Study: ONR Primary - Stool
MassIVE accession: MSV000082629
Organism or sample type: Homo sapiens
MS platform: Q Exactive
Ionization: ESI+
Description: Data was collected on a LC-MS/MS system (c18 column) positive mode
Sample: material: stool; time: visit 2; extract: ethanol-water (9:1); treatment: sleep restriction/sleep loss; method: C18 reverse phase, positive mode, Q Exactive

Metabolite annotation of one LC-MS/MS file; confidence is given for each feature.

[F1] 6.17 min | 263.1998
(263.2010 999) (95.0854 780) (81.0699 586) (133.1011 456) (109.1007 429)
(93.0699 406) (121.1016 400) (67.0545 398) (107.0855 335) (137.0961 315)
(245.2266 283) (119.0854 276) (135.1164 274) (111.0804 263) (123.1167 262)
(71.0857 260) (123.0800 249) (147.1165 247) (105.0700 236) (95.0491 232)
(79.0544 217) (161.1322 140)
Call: Composition C17H27O2+; not identified further. Estimated probability 1.00.
Annotated peaks: m/z 67.0545 C5H7+ loss of C12H20O2; m/z 71.0857 C5H11+ loss of C12H16O2; m/z 79.0544 C6H7+ loss of C11H20O2; m/z 81.0699 C6H9+ loss of C11H18O2; m/z 93.0699 C7H9+ loss of C10H18O2; m/z 95.0491 C6H7O+ loss of C11H20O; m/z 95.0854 C7H11+ loss of C10H16O2; m/z 105.0700 C8H9+ loss of C9H18O2; m/z 107.0855 C8H11+ loss of C9H16O2; m/z 109.1007 C8H13+ loss of C9H14O2; m/z 111.0804 C7H11O+ loss of C10H16O; m/z 119.0854 C9H11+ loss of C8H16O2; m/z 121.1016 C9H13+ loss of C8H14O2; m/z 123.0800 C8H11O+ loss of C9H16O; m/z 123.1167 C9H15+ loss of C8H12O2; m/z 133.1011 C10H13+ loss of C7H14O2; m/z 135.1164 C10H15+ loss of C7H12O2; m/z 137.0961 C9H13O+ loss of C8H14O; m/z 147.1165 C11H15+ loss of C6H12O2; m/z 161.1322 C12H17+ loss of C5H10O2; m/z 263.2010 C17H27O2+ precursor

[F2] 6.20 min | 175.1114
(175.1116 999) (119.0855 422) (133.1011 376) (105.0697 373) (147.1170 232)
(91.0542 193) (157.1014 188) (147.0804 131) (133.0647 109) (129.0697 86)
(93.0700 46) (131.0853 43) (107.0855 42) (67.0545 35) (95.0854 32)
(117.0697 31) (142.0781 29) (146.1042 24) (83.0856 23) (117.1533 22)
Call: Composition C12H15O+; not identified further. Estimated probability 1.00.
Annotated peaks: m/z 67.0545 C5H7+ loss of C7H8O; m/z 83.0856 C6H11+ loss of C6H4O; m/z 91.0542 C7H7+ loss of C5H8O; m/z 93.0700 C7H9+ loss of C5H6O; m/z 95.0854 C7H11+ loss of C5H4O; m/z 105.0697 C8H9+ loss of C4H6O; m/z 107.0855 C8H11+ loss of C4H4O; m/z 117.0697 C9H9+ loss of C3H6O; m/z 119.0855 C9H11+ loss of C3H4O; m/z 129.0697 C10H9+ loss of C2H6O; m/z 131.0853 C10H11+ loss of C2H4O; m/z 133.0647 C9H9O+ loss of C3H6; m/z 133.1011 C10H13+ loss of C2H2O; m/z 147.0804 C10H11O+ loss of C2H4; m/z 147.1170 C11H15+ loss of CO; m/z 157.1014 C12H13+ loss of H2O; m/z 175.1116 C12H15O+ precursor

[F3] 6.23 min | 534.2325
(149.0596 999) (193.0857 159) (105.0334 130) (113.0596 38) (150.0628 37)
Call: Ion C27H36NO10+, likely [M+NH4]+ of C27H32O10; structure open. Class: Benzene and substituted derivatives. Estimated probability 0.97.
Chance of each structure for C27H32O10 [M+NH4]+: O=C(CCCC(=O)OCCOCCOC(=O)c1ccccc1)OCCOCCOC(=O)c1ccccc1 (in silico): 0.20; none of these: 0.80
Annotated peaks: m/z 105.0334 C7H5O+; m/z 149.0596 C9H9O2+; m/z 193.0857 C11H13O3+

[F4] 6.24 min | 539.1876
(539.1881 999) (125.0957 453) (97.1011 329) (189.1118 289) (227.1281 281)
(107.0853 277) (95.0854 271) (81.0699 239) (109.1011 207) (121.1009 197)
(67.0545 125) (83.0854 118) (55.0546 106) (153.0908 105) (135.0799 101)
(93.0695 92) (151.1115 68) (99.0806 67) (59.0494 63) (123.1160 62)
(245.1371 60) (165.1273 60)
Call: Ion C27H32NaO10+, likely [M+Na]+ of C27H32O10; structure open. Class: Benzene and substituted derivatives. This ion alone may not settle the call. Estimated probability 0.91.
Annotated peaks: m/z 55.0546 C4H7+; m/z 59.0494 C3H7O+; m/z 67.0545 C5H7+; m/z 81.0699 C6H9+; m/z 83.0854 C6H11+; m/z 93.0695 C7H9+; m/z 95.0854 C7H11+; m/z 97.1011 C7H13+; m/z 99.0806 C6H11O+; m/z 107.0853 C8H11+; m/z 109.1011 C8H13+; m/z 121.1009 C9H13+; m/z 123.1160 C9H15+; m/z 125.0957 C8H13O+; m/z 135.0799 C9H11O+; m/z 151.1115 C10H15O+; m/z 153.0908 C9H13O2+; m/z 165.1273 C11H17O+; m/z 189.1118 C9H17O4+; m/z 227.1281 C12H19O4+; m/z 539.1881 C27H32NaO10+ precursor

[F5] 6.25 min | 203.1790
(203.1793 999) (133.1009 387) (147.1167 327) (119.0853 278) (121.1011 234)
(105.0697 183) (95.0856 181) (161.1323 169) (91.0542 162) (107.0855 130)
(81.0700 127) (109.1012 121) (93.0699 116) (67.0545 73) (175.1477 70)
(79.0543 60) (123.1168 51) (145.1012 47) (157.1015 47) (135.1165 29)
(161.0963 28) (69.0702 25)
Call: Composition C15H23+; not identified further. Estimated probability 1.00.
Annotated peaks: m/z 67.0545 C5H7+ loss of C10H16; m/z 69.0702 C5H9+ loss of C10H14; m/z 79.0543 C6H7+ loss of C9H16; m/z 81.0700 C6H9+ loss of C9H14; m/z 91.0542 C7H7+ loss of C8H16; m/z 93.0699 C7H9+ loss of C8H14; m/z 95.0856 C7H11+ loss of C8H12; m/z 105.0697 C8H9+ loss of C7H14; m/z 107.0855 C8H11+ loss of C7H12; m/z 109.1012 C8H13+ loss of C7H10; m/z 119.0853 C9H11+ loss of C6H12; m/z 121.1011 C9H13+ loss of C6H10; m/z 123.1168 C9H15+ loss of C6H8; m/z 133.1009 C10H13+ loss of C5H10; m/z 135.1165 C10H15+ loss of C5H8; m/z 145.1012 C11H13+ loss of C4H10; m/z 147.1167 C11H15+ loss of C4H8; m/z 161.1323 C12H17+ loss of C3H6; m/z 175.1477 C13H19+ loss of C2H4; m/z 203.1793 C15H23+ precursor

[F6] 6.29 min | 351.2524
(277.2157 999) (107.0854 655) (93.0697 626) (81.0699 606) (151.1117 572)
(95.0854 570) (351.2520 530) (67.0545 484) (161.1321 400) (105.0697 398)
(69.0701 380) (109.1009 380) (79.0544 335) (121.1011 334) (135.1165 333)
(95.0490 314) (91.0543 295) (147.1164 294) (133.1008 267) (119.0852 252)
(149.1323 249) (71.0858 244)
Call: Tentative composition C21H35O4+. Estimated probability 0.89.
Annotated peaks: m/z 67.0545 C5H7+; m/z 69.0701 C5H9+; m/z 71.0858 C5H11+; m/z 79.0544 C6H7+; m/z 81.0699 C6H9+; m/z 91.0543 C7H7+; m/z 93.0697 C7H9+; m/z 95.0490 C6H7O+; m/z 95.0854 C7H11+; m/z 105.0697 C8H9+; m/z 107.0854 C8H11+; m/z 109.1009 C8H13+; m/z 119.0852 C9H11+; m/z 121.1011 C9H13+; m/z 133.1008 C10H13+; m/z 135.1165 C10H15+; m/z 147.1164 C11H15+; m/z 149.1323 C11H17+; m/z 151.1117 C10H15O+; m/z 161.1321 C12H17+ loss of C9H18O4; m/z 277.2157 C18H29O2+ loss of C3H6O2; m/z 351.2520 C21H35O4+ precursor

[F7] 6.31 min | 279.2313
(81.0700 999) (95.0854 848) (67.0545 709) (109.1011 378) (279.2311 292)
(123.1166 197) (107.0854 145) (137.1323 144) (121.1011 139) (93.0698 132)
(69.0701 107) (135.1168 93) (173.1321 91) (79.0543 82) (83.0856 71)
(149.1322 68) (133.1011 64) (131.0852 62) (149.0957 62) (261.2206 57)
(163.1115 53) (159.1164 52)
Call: Composition C18H31O2+; not identified further. Class: Fatty Acyls. Estimated probability 1.00.
Annotated peaks: m/z 67.0545 C5H7+; m/z 69.0701 C5H9+; m/z 79.0543 C6H7+; m/z 81.0700 C6H9+ loss of C12H22O2; m/z 83.0856 C6H11+ loss of C12H20O2; m/z 93.0698 C7H9+ loss of C11H22O2; m/z 95.0854 C7H11+ loss of C11H20O2; m/z 107.0854 C8H11+ loss of C10H20O2; m/z 109.1011 C8H13+ loss of C10H18O2; m/z 121.1011 C9H13+ loss of C9H18O2; m/z 123.1166 C9H15+ loss of C9H16O2; m/z 131.0852 C10H11+ loss of C8H20O2; m/z 133.1011 C10H13+ loss of C8H18O2; m/z 135.1168 C10H15+ loss of C8H16O2; m/z 137.1323 C10H17+ loss of C8H14O2; m/z 149.0957 C10H13O+ loss of C8H18O; m/z 149.1322 C11H17+ loss of C7H14O2; m/z 163.1115 C11H15O+ loss of C7H16O; m/z 261.2206 C18H29O+ loss of H2O; m/z 279.2311 C18H31O2+ precursor

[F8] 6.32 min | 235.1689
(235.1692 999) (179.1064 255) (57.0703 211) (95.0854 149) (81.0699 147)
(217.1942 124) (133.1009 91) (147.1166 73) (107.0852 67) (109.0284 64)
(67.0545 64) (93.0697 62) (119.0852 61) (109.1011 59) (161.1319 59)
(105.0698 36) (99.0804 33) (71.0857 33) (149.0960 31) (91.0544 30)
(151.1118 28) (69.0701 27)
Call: Ion C15H23O2+, likely [M+H]+ of C15H22O2; structure open. Estimated probability 0.95.
Chance of each structure for C15H22O2 [M+H]+: 3,5-Ditert-butyl-4-hydroxybenzaldehyde, CC(C)(C)c1cc(C=O)cc(C(C)(C)C)c1O: 0.22; 3,5-Di-tert-butylsalicylaldehyde, CC(C)(C)c1cc(C=O)c(O)c(C(C)(C)C)c1: 0.13; 3,5-Di-tert-butylbenzoic acid, CC(C)(C)c1cc(C(=O)O)cc(C(C)(C)C)c1: 0.04; none of these: 0.61
Annotated peaks: m/z 57.0703 C4H9+ loss of C11H14O2; m/z 67.0545 C5H7+ loss of C10H16O2; m/z 69.0701 C5H9+ loss of C10H14O2; m/z 71.0857 C5H11+ loss of C10H12O2; m/z 81.0699 C6H9+ loss of C9H14O2; m/z 91.0544 C7H7+ loss of C8H16O2; m/z 93.0697 C7H9+ loss of C8H14O2; m/z 95.0854 C7H11+ loss of C8H12O2; m/z 99.0804 C6H11O+ loss of C9H12O; m/z 105.0698 C8H9+ loss of C7H14O2; m/z 107.0852 C8H11+ loss of C7H12O2; m/z 109.0284 C6H5O2+ loss of C9H18; m/z 109.1011 C8H13+ loss of C7H10O2; m/z 119.0852 C9H11+ loss of C6H12O2; m/z 133.1009 C10H13+ loss of C5H10O2; m/z 147.1166 C11H15+ loss of C4H8O2; m/z 149.0960 C10H13O+ loss of C5H10O; m/z 151.1118 C10H15O+ loss of C5H8O; m/z 161.1319 C12H17+ loss of C3H6O2; m/z 179.1064 C11H15O2+ loss of C4H8; m/z 235.1692 C15H23O2+ precursor

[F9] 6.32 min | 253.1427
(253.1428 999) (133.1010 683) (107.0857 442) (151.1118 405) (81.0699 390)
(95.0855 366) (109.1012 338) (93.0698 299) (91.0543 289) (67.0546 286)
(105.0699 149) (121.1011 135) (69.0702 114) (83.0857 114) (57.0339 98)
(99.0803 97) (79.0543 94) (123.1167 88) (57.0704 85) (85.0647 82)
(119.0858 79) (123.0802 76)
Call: Composition C14H21O4+; not identified further. Estimated probability 0.99.
Annotated peaks: m/z 57.0339 C3H5O+ loss of C11H16O3; m/z 57.0704 C4H9+ loss of C10H12O4; m/z 67.0546 C5H7+ loss of C9H14O4; m/z 69.0702 C5H9+ loss of C9H12O4; m/z 79.0543 C6H7+ loss of C8H14O4; m/z 81.0699 C6H9+ loss of C8H12O4; m/z 83.0857 C6H11+ loss of C8H10O4; m/z 85.0647 C5H9O+ loss of C9H12O3; m/z 91.0543 C7H7+ loss of C7H14O4; m/z 93.0698 C7H9+ loss of C7H12O4; m/z 95.0855 C7H11+ loss of C7H10O4; m/z 99.0803 C6H11O+ loss of C8H10O3; m/z 105.0699 C8H9+ loss of C6H12O4; m/z 107.0857 C8H11+ loss of C6H10O4; m/z 109.1012 C8H13+ loss of C6H8O4; m/z 119.0858 C9H11+ loss of C5H10O4; m/z 121.1011 C9H13+ loss of C5H8O4; m/z 123.0802 C8H11O+ loss of C6H10O3; m/z 123.1167 C9H15+ loss of C5H6O4; m/z 133.1010 C10H13+ loss of C4H8O4; m/z 151.1118 C10H15O+ loss of C4H6O3; m/z 253.1428 C14H21O4+ precursor

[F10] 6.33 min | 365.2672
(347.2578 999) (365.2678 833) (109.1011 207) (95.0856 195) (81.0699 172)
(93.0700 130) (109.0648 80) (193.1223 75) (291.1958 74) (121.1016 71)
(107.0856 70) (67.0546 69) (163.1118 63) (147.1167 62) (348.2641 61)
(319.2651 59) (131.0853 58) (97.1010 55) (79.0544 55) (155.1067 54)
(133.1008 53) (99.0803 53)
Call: Composition C22H37O4+; not identified further. Estimated probability 0.97.
Annotated peaks: m/z 67.0546 C5H7+; m/z 79.0544 C6H7+; m/z 81.0699 C6H9+; m/z 93.0700 C7H9+; m/z 95.0856 C7H11+; m/z 97.1010 C7H13+; m/z 99.0803 C6H11O+; m/z 107.0856 C8H11+; m/z 109.0648 C7H9O+; m/z 109.1011 C8H13+; m/z 121.1016 C9H13+; m/z 131.0853 C10H11+; m/z 133.1008 C10H13+; m/z 147.1167 C11H15+; m/z 155.1067 C9H15O2+; m/z 163.1118 C11H15O+; m/z 193.1223 C12H17O2+ loss of C10H20O2; m/z 291.1958 C18H27O3+ loss of C4H10O; m/z 347.2578 C22H35O3+ loss of H2O; m/z 365.2678 C22H37O4+ precursor

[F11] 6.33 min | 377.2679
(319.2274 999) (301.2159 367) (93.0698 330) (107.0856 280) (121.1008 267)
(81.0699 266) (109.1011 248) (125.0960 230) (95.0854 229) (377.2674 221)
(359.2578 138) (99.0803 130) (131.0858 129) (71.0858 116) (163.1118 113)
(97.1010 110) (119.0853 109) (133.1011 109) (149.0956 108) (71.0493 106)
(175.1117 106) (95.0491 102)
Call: Composition C23H37O4+; not identified further. Estimated probability 1.00.
Annotated peaks: m/z 71.0493 C4H7O+; m/z 71.0858 C5H11+; m/z 81.0699 C6H9+; m/z 93.0698 C7H9+; m/z 95.0491 C6H7O+; m/z 95.0854 C7H11+; m/z 97.1010 C7H13+; m/z 99.0803 C6H11O+; m/z 107.0856 C8H11+; m/z 109.1011 C8H13+; m/z 119.0853 C9H11+; m/z 121.1008 C9H13+; m/z 125.0960 C8H13O+; m/z 131.0858 C10H11+; m/z 133.1011 C10H13+; m/z 149.0956 C10H13O+; m/z 163.1118 C11H15O+; m/z 175.1117 C12H15O+; m/z 301.2159 C20H29O2+ loss of C3H8O2; m/z 319.2274 C20H31O3+ loss of C3H6O; m/z 359.2578 C23H35O3+ loss of H2O; m/z 377.2674 C23H37O4+ precursor

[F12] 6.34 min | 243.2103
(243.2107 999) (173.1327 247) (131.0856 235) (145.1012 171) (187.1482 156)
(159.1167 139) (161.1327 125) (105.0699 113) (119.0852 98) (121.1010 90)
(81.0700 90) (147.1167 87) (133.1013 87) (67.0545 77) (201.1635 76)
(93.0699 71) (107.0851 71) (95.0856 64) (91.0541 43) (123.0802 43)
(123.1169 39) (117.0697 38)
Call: Composition C18H27+; not identified further. Estimated probability 1.00.
Chance of each structure for C18H28O [M+H-H2O]+: CCC=CCC=CCC=CC=CC(O)CC=CCC (in silico): 0.04; CCC=CCC=CC=CC(O)CC=CCC=CCC (in silico): 0.03; CCC=CCC=CCC=CCC=CC=CC(O)CC (in silico): 0.03; none of these: 0.90
Annotated peaks: m/z 67.0545 C5H7+ loss of C13H20; m/z 81.0700 C6H9+ loss of C12H18; m/z 91.0541 C7H7+ loss of C11H20; m/z 93.0699 C7H9+ loss of C11H18; m/z 95.0856 C7H11+ loss of C11H16; m/z 105.0699 C8H9+ loss of C10H18; m/z 107.0851 C8H11+ loss of C10H16; m/z 117.0697 C9H9+ loss of C9H18; m/z 119.0852 C9H11+ loss of C9H16; m/z 121.1010 C9H13+ loss of C9H14; m/z 123.1169 C9H15+ loss of C9H12; m/z 131.0856 C10H11+ loss of C8H16; m/z 133.1013 C10H13+ loss of C8H14; m/z 145.1012 C11H13+ loss of C7H14; m/z 147.1167 C11H15+ loss of C7H12; m/z 159.1167 C12H15+ loss of C6H12; m/z 161.1327 C12H17+ loss of C6H10; m/z 173.1327 C13H17+ loss of C5H10; m/z 187.1482 C14H19+ loss of C4H8; m/z 201.1635 C15H21+ loss of C3H6; m/z 243.2107 C18H27+ precursor

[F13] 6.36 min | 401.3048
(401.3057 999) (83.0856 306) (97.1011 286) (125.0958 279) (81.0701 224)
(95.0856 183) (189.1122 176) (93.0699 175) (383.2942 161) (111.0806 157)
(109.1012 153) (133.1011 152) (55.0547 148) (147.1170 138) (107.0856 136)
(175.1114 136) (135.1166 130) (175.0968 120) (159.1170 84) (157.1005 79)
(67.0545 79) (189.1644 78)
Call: Tentative composition C26H41O3+. Estimated probability 0.88.
Annotated peaks: m/z 55.0547 C4H7+; m/z 67.0545 C5H7+; m/z 81.0701 C6H9+; m/z 83.0856 C6H11+; m/z 93.0699 C7H9+; m/z 95.0856 C7H11+; m/z 97.1011 C7H13+; m/z 107.0856 C8H11+; m/z 109.1012 C8H13+; m/z 111.0806 C7H11O+; m/z 125.0958 C8H13O+; m/z 133.1011 C10H13+; m/z 135.1166 C10H15+; m/z 147.1170 C11H15+; m/z 157.1005 C12H13+; m/z 159.1170 C12H15+; m/z 175.1114 C12H15O+; m/z 189.1644 C14H21+; m/z 383.2942 C26H39O2+ loss of H2O; m/z 401.3057 C26H41O3+ precursor

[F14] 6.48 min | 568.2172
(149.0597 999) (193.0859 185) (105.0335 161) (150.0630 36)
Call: Ion C30H34NO10+, likely [M+NH4]+ of C30H30O10; structure open. Estimated probability 0.99.
Chance of each structure for C30H30O10 [M+NH4]+: O=C(OCCOCCOC(=O)c1ccccc1C(=O)OCCOCCOC(=O)c1ccccc1)c1ccccc1 (in silico): 0.19; none of these: 0.81
Annotated peaks: m/z 105.0335 C7H5O+; m/z 149.0597 C9H9O2+; m/z 193.0859 C11H13O3+

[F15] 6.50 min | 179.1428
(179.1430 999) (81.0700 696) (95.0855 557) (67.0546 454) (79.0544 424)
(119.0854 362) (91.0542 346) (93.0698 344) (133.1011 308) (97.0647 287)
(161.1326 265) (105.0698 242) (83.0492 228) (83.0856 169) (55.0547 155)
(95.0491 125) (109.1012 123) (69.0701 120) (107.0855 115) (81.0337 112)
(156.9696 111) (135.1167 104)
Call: Composition C12H19O+; not identified further. Estimated probability 0.99.
Annotated peaks: m/z 55.0547 C4H7+ loss of C8H12O; m/z 67.0546 C5H7+ loss of C7H12O; m/z 69.0701 C5H9+ loss of C7H10O; m/z 79.0544 C6H7+ loss of C6H12O; m/z 81.0337 C5H5O+ loss of C7H14; m/z 81.0700 C6H9+ loss of C6H10O; m/z 83.0492 C5H7O+ loss of C7H12; m/z 83.0856 C6H11+ loss of C6H8O; m/z 91.0542 C7H7+ loss of C5H12O; m/z 93.0698 C7H9+ loss of C5H10O; m/z 95.0491 C6H7O+ loss of C6H12; m/z 95.0855 C7H11+ loss of C5H8O; m/z 97.0647 C6H9O+ loss of C6H10; m/z 105.0698 C8H9+ loss of C4H10O; m/z 107.0855 C8H11+ loss of C4H8O; m/z 109.1012 C8H13+ loss of C4H6O; m/z 119.0854 C9H11+ loss of C3H8O; m/z 133.1011 C10H13+ loss of C2H6O; m/z 135.1167 C10H15+ loss of C2H4O; m/z 161.1326 C12H17+ loss of H2O; m/z 179.1430 C12H19O+ precursor

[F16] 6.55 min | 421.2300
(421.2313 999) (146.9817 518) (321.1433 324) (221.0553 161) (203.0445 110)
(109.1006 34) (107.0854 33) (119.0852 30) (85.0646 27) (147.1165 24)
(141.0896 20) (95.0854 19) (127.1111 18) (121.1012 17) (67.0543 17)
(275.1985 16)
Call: Ion C18H39NaO7P+, likely [M+Na]+ of C18H39O7P; structure open. Class: Organic phosphoric acids and derivatives. Estimated probability 0.98.
Chance of each structure for C18H39O7P [M+Na]+: Tri(butoxyethyl)phosphate, CCCCOCCOP(=O)(OCCOCCCC)OCCOCCCC: 0.17; none of these: 0.83
Annotated peaks: m/z 85.0646 C5H9O+; m/z 107.0854 C8H11+; m/z 109.1006 C8H13+; m/z 119.0852 C9H11+; m/z 146.9817 C2H5NaO4P+; m/z 147.1165 C11H15+; m/z 203.0445 C6H13NaO4P+; m/z 221.0553 C6H15NaO5P+; m/z 321.1433 C12H27NaO6P+ loss of C6H12O; m/z 421.2313 C18H39NaO7P+ precursor

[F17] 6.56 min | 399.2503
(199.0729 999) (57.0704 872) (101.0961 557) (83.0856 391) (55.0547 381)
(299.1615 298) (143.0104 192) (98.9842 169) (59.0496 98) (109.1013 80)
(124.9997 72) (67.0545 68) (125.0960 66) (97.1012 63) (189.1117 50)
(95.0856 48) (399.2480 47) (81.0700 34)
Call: C18H39O7P, seen as [M+H]+; assigned to Tri(butoxyethyl)phosphate, CCCCOCCOP(=O)(OCCOCCCC)OCCOCCCC. Class: Organic phosphoric acids and derivatives. Estimated probability 0.96.
Chance of each structure for C18H39O7P [M+H]+: Tri(butoxyethyl)phosphate, CCCCOCCOP(=O)(OCCOCCCC)OCCOCCCC: 0.96; none of these: 0.04
Annotated peaks: m/z 55.0547 C4H7+; m/z 57.0704 C4H9+ (piece *CCCC); m/z 59.0496 C3H7O+; m/z 67.0545 C5H7+; m/z 83.0856 C6H11+; m/z 95.0856 C7H11+; m/z 97.1012 C7H13+; m/z 98.9842 H4O4P+; m/z 101.0961 C6H13O+ (piece *CCOCCCC); m/z 109.1013 C8H13+; m/z 124.9997 C2H6O4P+; m/z 125.0960 C8H13O+; m/z 143.0104 C2H8O5P+; m/z 189.1117 C9H17O4+; m/z 199.0729 C6H16O5P+; m/z 299.1615 C12H28O6P+ (piece *OP(=O)(OCCOCCCC)OCCOCCCC); m/z 399.2480 C18H40O7P+ precursor

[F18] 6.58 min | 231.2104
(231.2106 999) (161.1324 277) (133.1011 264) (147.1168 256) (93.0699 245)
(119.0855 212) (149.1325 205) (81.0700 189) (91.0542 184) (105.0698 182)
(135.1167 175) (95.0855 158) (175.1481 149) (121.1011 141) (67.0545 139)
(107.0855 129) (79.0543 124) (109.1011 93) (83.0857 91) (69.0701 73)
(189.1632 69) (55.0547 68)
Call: Composition C17H27+; not identified further. Estimated probability 1.00.
Annotated peaks: m/z 55.0547 C4H7+ loss of C13H20; m/z 67.0545 C5H7+ loss of C12H20; m/z 69.0701 C5H9+ loss of C12H18; m/z 79.0543 C6H7+ loss of C11H20; m/z 81.0700 C6H9+ loss of C11H18; m/z 83.0857 C6H11+ loss of C11H16; m/z 91.0542 C7H7+ loss of C10H20; m/z 93.0699 C7H9+ loss of C10H18; m/z 95.0855 C7H11+ loss of C10H16; m/z 105.0698 C8H9+ loss of C9H18; m/z 107.0855 C8H11+ loss of C9H16; m/z 109.1011 C8H13+ loss of C9H14; m/z 119.0855 C9H11+ loss of C8H16; m/z 121.1011 C9H13+ loss of C8H14; m/z 133.1011 C10H13+ loss of C7H14; m/z 135.1167 C10H15+ loss of C7H12; m/z 147.1168 C11H15+ loss of C6H12; m/z 149.1325 C11H17+ loss of C6H10; m/z 161.1324 C12H17+ loss of C5H10; m/z 175.1481 C13H19+ loss of C4H8; m/z 189.1632 C14H21+ loss of C3H6; m/z 231.2106 C17H27+ precursor

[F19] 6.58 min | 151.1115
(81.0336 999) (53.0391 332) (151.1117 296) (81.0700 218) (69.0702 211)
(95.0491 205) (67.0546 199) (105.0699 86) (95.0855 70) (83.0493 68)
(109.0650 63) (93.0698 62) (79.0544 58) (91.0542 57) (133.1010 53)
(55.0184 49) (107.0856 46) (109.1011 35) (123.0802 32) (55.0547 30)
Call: Composition C10H15O+; not identified further. May be an in-source fragment. Estimated probability 1.00.
Annotated peaks: m/z 53.0391 C4H5+ loss of C6H10O; m/z 55.0184 C3H3O+ loss of C7H12; m/z 67.0546 C5H7+ loss of C5H8O; m/z 69.0702 C5H9+ loss of C5H6O; m/z 79.0544 C6H7+ loss of C4H8O; m/z 81.0336 C5H5O+ loss of C5H10; m/z 81.0700 C6H9+ loss of C4H6O; m/z 83.0493 C5H7O+ loss of C5H8; m/z 91.0542 C7H7+ loss of C3H8O; m/z 93.0698 C7H9+ loss of C3H6O; m/z 95.0491 C6H7O+ loss of C4H8; m/z 95.0855 C7H11+ loss of C3H4O; m/z 105.0699 C8H9+ loss of C2H6O; m/z 107.0856 C8H11+ loss of C2H4O; m/z 109.0650 C7H9O+ loss of C3H6; m/z 133.1010 C10H13+ loss of H2O; m/z 151.1117 C10H15O+ precursor

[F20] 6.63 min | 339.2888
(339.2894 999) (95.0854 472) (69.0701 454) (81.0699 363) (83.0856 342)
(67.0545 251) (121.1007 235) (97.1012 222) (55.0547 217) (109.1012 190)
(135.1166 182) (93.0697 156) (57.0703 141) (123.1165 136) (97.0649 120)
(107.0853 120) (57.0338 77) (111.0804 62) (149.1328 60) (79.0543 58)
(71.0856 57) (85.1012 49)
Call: Composition C21H39O3+; not identified further. Class: Glycerolipids. May be an in-source fragment. Estimated probability 1.00.
Annotated peaks: m/z 55.0547 C4H7+; m/z 57.0338 C3H5O+; m/z 57.0703 C4H9+; m/z 67.0545 C5H7+; m/z 69.0701 C5H9+; m/z 71.0856 C5H11+; m/z 79.0543 C6H7+; m/z 81.0699 C6H9+; m/z 83.0856 C6H11+; m/z 85.1012 C6H13+; m/z 93.0697 C7H9+; m/z 95.0854 C7H11+; m/z 97.0649 C6H9O+; m/z 97.1012 C7H13+; m/z 107.0853 C8H11+; m/z 109.1012 C8H13+; m/z 111.0804 C7H11O+; m/z 121.1007 C9H13+; m/z 123.1165 C9H15+; m/z 135.1166 C10H15+; m/z 149.1328 C11H17+ loss of C10H22O3; m/z 339.2894 C21H39O3+ precursor

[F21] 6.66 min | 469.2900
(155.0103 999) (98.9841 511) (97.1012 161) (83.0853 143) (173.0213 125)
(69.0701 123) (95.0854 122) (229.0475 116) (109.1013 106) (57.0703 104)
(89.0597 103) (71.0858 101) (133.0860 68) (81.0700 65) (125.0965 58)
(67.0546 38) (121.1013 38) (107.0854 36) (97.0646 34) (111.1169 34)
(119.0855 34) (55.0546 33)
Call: Lipid LPG O-16:1 (C22H45O8P, [M+H]+); chains and positions are not fixed. Estimated probability 0.90.
Annotated peaks: m/z 57.0703 C4H9+; m/z 69.0701 C5H9+; m/z 71.0858 C5H11+; m/z 81.0700 C6H9+; m/z 83.0853 C6H11+; m/z 89.0597 C4H9O2+; m/z 95.0854 C7H11+; m/z 97.1012 C7H13+; m/z 98.9841 H4O4P+; m/z 109.1013 C8H13+; m/z 125.0965 C8H13O+; m/z 133.0860 C6H13O3+; m/z 155.0103 C3H8O5P+; m/z 173.0213 C3H10O6P+; m/z 229.0475 C6H14O7P+

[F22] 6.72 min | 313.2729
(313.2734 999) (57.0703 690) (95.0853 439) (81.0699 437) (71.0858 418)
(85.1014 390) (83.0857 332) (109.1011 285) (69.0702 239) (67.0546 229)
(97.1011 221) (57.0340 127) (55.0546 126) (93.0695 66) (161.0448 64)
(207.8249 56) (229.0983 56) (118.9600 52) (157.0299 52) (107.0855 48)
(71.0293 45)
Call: Composition C19H37O3+; not identified further. Class: Glycerolipids. May be an in-source fragment. Estimated probability 1.00.
Annotated peaks: m/z 55.0546 C4H7+; m/z 57.0340 C3H5O+; m/z 57.0703 C4H9+; m/z 67.0546 C5H7+; m/z 69.0702 C5H9+; m/z 71.0858 C5H11+; m/z 81.0699 C6H9+; m/z 83.0857 C6H11+; m/z 85.1014 C6H13+; m/z 93.0695 C7H9+; m/z 95.0853 C7H11+; m/z 97.1011 C7H13+; m/z 107.0855 C8H11+; m/z 109.1011 C8H13+; m/z 313.2734 C19H37O3+ precursor

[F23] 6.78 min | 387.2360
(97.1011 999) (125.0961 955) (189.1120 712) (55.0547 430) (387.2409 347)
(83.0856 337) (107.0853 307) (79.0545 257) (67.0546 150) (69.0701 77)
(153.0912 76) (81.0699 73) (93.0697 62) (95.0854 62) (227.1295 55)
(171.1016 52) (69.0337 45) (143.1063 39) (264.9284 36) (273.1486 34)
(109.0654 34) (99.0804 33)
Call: Composition C20H35O7+; not identified further. Estimated probability 1.00.
Annotated peaks: m/z 55.0547 C4H7+; m/z 67.0546 C5H7+; m/z 69.0337 C4H5O+; m/z 69.0701 C5H9+; m/z 79.0545 C6H7+; m/z 81.0699 C6H9+; m/z 83.0856 C6H11+; m/z 93.0697 C7H9+; m/z 95.0854 C7H11+; m/z 97.1011 C7H13+; m/z 107.0853 C8H11+; m/z 125.0961 C8H13O+; m/z 153.0912 C9H13O2+; m/z 171.1016 C9H15O3+; m/z 189.1120 C9H17O4+ loss of C11H18O3; m/z 387.2409 C20H35O7+ precursor

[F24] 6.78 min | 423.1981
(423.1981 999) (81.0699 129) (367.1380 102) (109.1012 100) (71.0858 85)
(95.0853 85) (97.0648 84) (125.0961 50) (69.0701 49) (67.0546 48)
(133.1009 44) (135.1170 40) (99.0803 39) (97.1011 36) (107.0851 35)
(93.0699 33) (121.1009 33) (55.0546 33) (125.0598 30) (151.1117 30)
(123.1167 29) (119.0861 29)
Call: Ion C20H32NaO8+, likely [M+Na]+ of C20H32O8; structure open. Class: Carboxylic acids and derivatives. This ion alone may not settle the call. Estimated probability 0.90.
Annotated peaks: m/z 55.0546 C4H7+; m/z 67.0546 C5H7+; m/z 69.0701 C5H9+; m/z 71.0858 C5H11+; m/z 81.0699 C6H9+; m/z 93.0699 C7H9+; m/z 95.0853 C7H11+; m/z 97.0648 C6H9O+; m/z 97.1011 C7H13+; m/z 99.0803 C6H11O+; m/z 107.0851 C8H11+; m/z 109.1012 C8H13+; m/z 119.0861 C9H11+; m/z 121.1009 C9H13+; m/z 123.1167 C9H15+; m/z 125.0598 C7H9O2+; m/z 125.0961 C8H13O+; m/z 133.1009 C10H13+; m/z 135.1170 C10H15+; m/z 151.1117 C10H15O+; m/z 423.1981 C20H32NaO8+ precursor

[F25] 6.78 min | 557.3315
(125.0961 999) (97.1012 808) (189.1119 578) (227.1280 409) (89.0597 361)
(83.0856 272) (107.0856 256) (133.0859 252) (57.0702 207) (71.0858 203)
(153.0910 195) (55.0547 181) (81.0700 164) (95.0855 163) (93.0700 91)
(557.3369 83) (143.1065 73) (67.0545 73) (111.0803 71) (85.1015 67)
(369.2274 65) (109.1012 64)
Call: Composition C29H49O10+; not identified further. Estimated probability 0.91.
Annotated peaks: m/z 55.0547 C4H7+; m/z 57.0702 C4H9+; m/z 67.0545 C5H7+; m/z 71.0858 C5H11+; m/z 81.0700 C6H9+; m/z 83.0856 C6H11+; m/z 85.1015 C6H13+; m/z 89.0597 C4H9O2+; m/z 93.0700 C7H9+; m/z 95.0855 C7H11+; m/z 97.1012 C7H13+; m/z 107.0856 C8H11+; m/z 109.1012 C8H13+; m/z 111.0803 C7H11O+; m/z 125.0961 C8H13O+; m/z 133.0859 C6H13O3+; m/z 143.1065 C8H15O2+; m/z 153.0910 C9H13O2+; m/z 189.1119 C9H17O4+; m/z 227.1280 C12H19O4+; m/z 369.2274 C20H33O6+ loss of C9H16O4; m/z 557.3369 C29H49O10+ precursor
